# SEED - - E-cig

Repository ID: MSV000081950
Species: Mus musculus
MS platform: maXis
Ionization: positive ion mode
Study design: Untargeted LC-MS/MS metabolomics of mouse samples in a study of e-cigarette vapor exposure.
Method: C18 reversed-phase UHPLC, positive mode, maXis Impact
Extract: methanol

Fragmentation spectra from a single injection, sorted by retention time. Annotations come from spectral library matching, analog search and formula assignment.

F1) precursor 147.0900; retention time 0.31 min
147.090 100 C9H11N2+ (precursor)
145.074 30
132.067 8 C8H8N2+•
131.062 4
130.064 17 C9H8N+ (NH3 lost)
120.079 7 C8H10N+ (HCN lost)
119.059 5 C7H7N2+ (C2H4 lost)
118.063 9 C8H8N+ (CH3N lost)
117.055 5 C8H7N+•
106.063 1 C7H8N+ (C2H3N lost)
106.046 2
106.027 8
105.044 25 C6H5N2+ (C3H6 lost)
104.048 15 C7H6N+ (C2H5N lost)
103.053 3 C8H7+ (CH4N2 lost)
92.049 2 C6H6N+ (C3H5N lost)
91.053 2 C7H7+ (C2H4N2 lost)
78.033 10 C5H4N+ from *c1cccnc1
[M+H]+, C9H10N2, c1cncc(C2=NCCC2)c1, Myosmine [level 2]. (Organoheterocyclic compounds > Pyridines and derivatives)

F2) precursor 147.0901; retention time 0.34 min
147.090 100 C9H11N2+ (precursor)
145.074 31
132.066 10 C8H8N2+•
131.060 4
130.064 14 C9H8N+ (NH3 lost)
120.079 7 C8H10N+ (HCN lost)
119.060 4 C7H7N2+ (C2H4 lost)
118.064 8 C8H8N+ (CH3N lost)
117.055 5
111.030 2
106.063 2 C7H8N+ (C2H3N lost)
106.046 2
106.029 2
105.043 29 C6H5N2+ (C3H6 lost)
104.048 20 C7H6N+ (C2H5N lost)
103.053 3 C8H7+ (CH4N2 lost)
91.053 2 C7H7+ (C2H4N2 lost)
78.033 5 C5H4N+ from *c1cccnc1
[M+H]+, C9H10N2, c1cncc(C2=NCCC2)c1, Myosmine [level 2] No standard was run, so an isomer is possible. Belongs to Pyridines and derivatives.

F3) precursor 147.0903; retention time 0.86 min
147.089 100 C9H11N2+ (precursor)
145.074 45
132.066 7
131.063 6
130.063 22 C9H8N+ (NH3 lost)
121.082 5
120.080 12 C8H10N+ (HCN lost)
118.066 8
117.055 12
105.044 22 C6H5N2+ (C3H6 lost)
104.048 17 C7H6N+ (C2H5N lost)
Level 2: Myosmine | C9H10N2 | [M+H]+ | c1cncc(C2=NCCC2)c1. Belongs to Organoheterocyclic compounds > Pyridines and derivatives.

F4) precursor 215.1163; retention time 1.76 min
215.116 26 C13H15N2O+ (precursor)
197.103 6
182.081 7
173.104 22
172.097 23 C11H12N2+•
171.090 100 C11H11N2+ (C2H4O lost)
158.085 11
157.076 13
156.069 7
144.075 5
130.060 7
Ion C13H15N2O+, likely [M+H]+ of C13H14N2O; structure open. (p = 0.91)

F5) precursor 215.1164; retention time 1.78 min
215.116 16 C13H15N2O+ (precursor)
173.105 30 C11H13N2+ (C2H2O lost)
172.096 31
171.091 100 C11H11N2+ (C2H4O lost)
158.083 11 C10H10N2+•
157.074 24 C10H9N2+ (C3H6O lost)
156.069 5
142.065 5
140.957 5
Ion C13H15N2O+, likely [M+H]+ of C13H14N2O; structure open. (p = 0.91)

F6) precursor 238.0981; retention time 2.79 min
220.085 6
207.054 5 C12H12ClO+ (CH5N lost)
179.061 16 C11H12Cl+ (C2H5NO lost)
165.031 5
165.007 5
164.985 6
163.029 13 C10H8Cl+ (C3H9NO lost)
154.076 7
152.025 6 C8H7ClN+ (C5H10O lost)
151.028 8
141.007 6
130.075 4
129.069 6 C10H9+ (C3H8ClNO lost)
128.061 8
127.011 29
126.017 6
125.014 100 C7H6Cl+ (C6H11NO lost)
116.061 5
Ion formula C13H17ClNO+; adduct and structure open. Class: Benzene and substituted derivatives. (p = 1.00)
